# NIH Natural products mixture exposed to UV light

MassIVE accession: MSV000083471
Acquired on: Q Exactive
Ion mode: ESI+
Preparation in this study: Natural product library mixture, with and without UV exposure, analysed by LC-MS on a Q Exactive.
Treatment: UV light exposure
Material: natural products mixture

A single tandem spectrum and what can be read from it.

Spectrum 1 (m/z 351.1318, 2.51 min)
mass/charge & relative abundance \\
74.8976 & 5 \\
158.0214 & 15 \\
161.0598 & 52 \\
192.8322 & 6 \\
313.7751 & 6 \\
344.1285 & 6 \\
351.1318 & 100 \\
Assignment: Unknown.
